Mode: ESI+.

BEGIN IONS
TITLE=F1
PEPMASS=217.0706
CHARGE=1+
83.049 5 C5H7O+
93.034 8 C6H5O+
109.028 23 C6H5O2+
110.036 5
111.044 45 C6H7O2+
121.027 6 C7H5O2+ (C2H8O4 lost)
123.080 6
127.039 15 C6H7O3+ (C3H6O3 lost)
139.039 100 C7H7O3+ (C2H6O3 lost)
140.040 14
END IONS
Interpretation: The ion is C9H13O6+. It comes off at 0.4 min.

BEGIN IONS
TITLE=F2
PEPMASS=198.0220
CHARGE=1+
84.975 14 C3HOS+
109.011 7 C6H5S+ (C2H3NO3 lost)
111.043 7
125.005 50 C6H5OS+ (C2H3NO2 lost)
127.021 8 C6H7OS+ (C2HNO2 lost)
137.005 13 C7H5OS+ (CH3NO2 lost)
154.008 8
180.011 41 C8H6NO2S+ (H2O lost)
181.018 14
198.023 100 C8H8NO3S+ precursor
END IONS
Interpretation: C8H8NO3S+; most likely C8H7NO3S as [M+H]+. No structure assigned. It comes off at 0.5 min.

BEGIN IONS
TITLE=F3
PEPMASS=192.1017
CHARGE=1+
106.064 10 C7H8N+ (C4H6O2 lost)
107.072 6
108.080 28 C7H10N+ (C4H4O2 lost)
122.058 8
134.060 48 C8H8NO+ (C3H6O lost)
147.093 7
149.084 40
150.092 63 C9H12NO+ (C2H2O lost)
151.091 7
192.101 100 C11H14NO2+ precursor
END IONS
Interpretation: The ion is C11H14NO2+. Class: Pyridines and derivatives. It comes off at 2.4 min.

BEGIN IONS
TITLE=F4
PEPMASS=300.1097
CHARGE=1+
137.082 3 C6H9N4+
154.061 3 C6H8N3O2+
163.062 2 C7H7N4O+
216.077 7 C11H10N3O2+ (C3H4N2O lost)
244.072 7 C12H10N3O3+ (C2H4N2 lost)
254.108 3
272.119 3
284.078 43 C13H10N5O3+ (CH4 lost)
285.084 13
300.109 100 C14H14N5O3+ precursor
END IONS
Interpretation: C14H14N5O3+; most likely C14H13N5O3 as [M+H]+. No structure assigned. It comes off at 2.4 min.

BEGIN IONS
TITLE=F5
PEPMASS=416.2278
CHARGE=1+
102.092 11 C5H12NO+
115.037 8
123.117 29 C9H15+
145.049 25 C6H9O4+
159.065 16 C7H11O4+
202.108 100 C9H16NO4+
203.110 15
216.123 44 C10H18NO4+
228.122 10 C11H18NO4+
416.228 14 C20H34NO8+ precursor
END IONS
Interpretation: C20H34NO8+; most likely C20H33NO8 as [M+H]+. No structure assigned. It comes off at 2.7 min.

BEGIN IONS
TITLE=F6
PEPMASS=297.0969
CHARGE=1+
151.039 100 C8H7O3+
152.042 12
191.070 55 C11H11O3+
192.074 8
215.071 8 C13H11O3+ (CH6O4 lost)
217.086 7 C13H13O3+ (CH4O4 lost)
219.066 29 C12H11O4+ (C2H6O3 lost)
243.066 11 C14H11O4+ (3 H2O lost)
261.076 33 C14H13O5+ (2 H2O lost)
279.087 30 C14H15O6+ (H2O lost)
END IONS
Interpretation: C14H17O7+; most likely C14H16O7 as [M+H]+. No structure assigned. It comes off at 2.7 min.
Ranked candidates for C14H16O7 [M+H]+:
0.10 Cc1cc(O)cc2c1C(=O)CC(O)(CC(O)CC(=O)O)O2 (in silico)
0.09 CC(=O)Oc1cc(O)c(C)cc1C(=O)CC(O)CC(=O)O
0.81 other

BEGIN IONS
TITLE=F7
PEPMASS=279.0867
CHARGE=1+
151.039 30 C8H7O3+
187.076 11 C12H11O2+ (C2H4O4 lost)
191.070 100 C11H11O3+ (C3H4O3 lost)
192.074 11
215.070 18 C13H11O3+ (CH2O2 + H2O lost)
217.085 14 C13H13O3+ (CH2O3 lost)
219.065 36 C12H11O4+ (C2H4O2 lost)
243.066 13 C14H11O4+ (2 H2O lost)
261.076 37 C14H13O5+ (H2O lost)
279.087 23 C14H15O6+ precursor
END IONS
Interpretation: C14H15O6+; most likely C14H14O6 as [M+H]+. No structure assigned. Class: Benzopyrans. It comes off at 2.8 min.
Ranked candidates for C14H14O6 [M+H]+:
0.45 Alternaritin D, Cc1cc(O)cc2oc(CC(O)CC(=O)O)cc(=O)c12
0.55 other

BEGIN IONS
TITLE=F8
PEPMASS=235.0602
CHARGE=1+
135.079 9
151.038 100 C8H7O3+ (C4H4O2 lost)
152.042 9
161.060 19 C10H9O2+ (C2H2O3 lost)
176.047 8
190.062 63
191.068 35
193.048 18
217.048 41 C12H9O4+ (H2O lost)
235.062 99 C12H11O5+ precursor
END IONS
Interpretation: C12H11O5+; most likely C12H10O5 as [M+H]+. No structure assigned. It comes off at 2.9 min.
Ranked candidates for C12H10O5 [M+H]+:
0.09 Cc1cc(O)cc2oc(CC(=O)O)cc(=O)c12 (in silico)
0.05 2-(5-hydroxy-7-methyl-2-oxochromen-4-yl)acetic acid, Cc1cc(O)c2c(CC(=O)O)cc(=O)oc2c1
0.03 COc1ccc2c(CC(=O)O)cc(=O)oc2c1
0.83 other

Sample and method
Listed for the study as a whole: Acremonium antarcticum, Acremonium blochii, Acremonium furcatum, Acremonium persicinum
MS platform: impact HD
Preparation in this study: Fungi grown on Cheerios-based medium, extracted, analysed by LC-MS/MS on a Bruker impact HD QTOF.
Method: LC-MS/MS, Bruker impact HD
Medium: Cheerios-based medium
Title: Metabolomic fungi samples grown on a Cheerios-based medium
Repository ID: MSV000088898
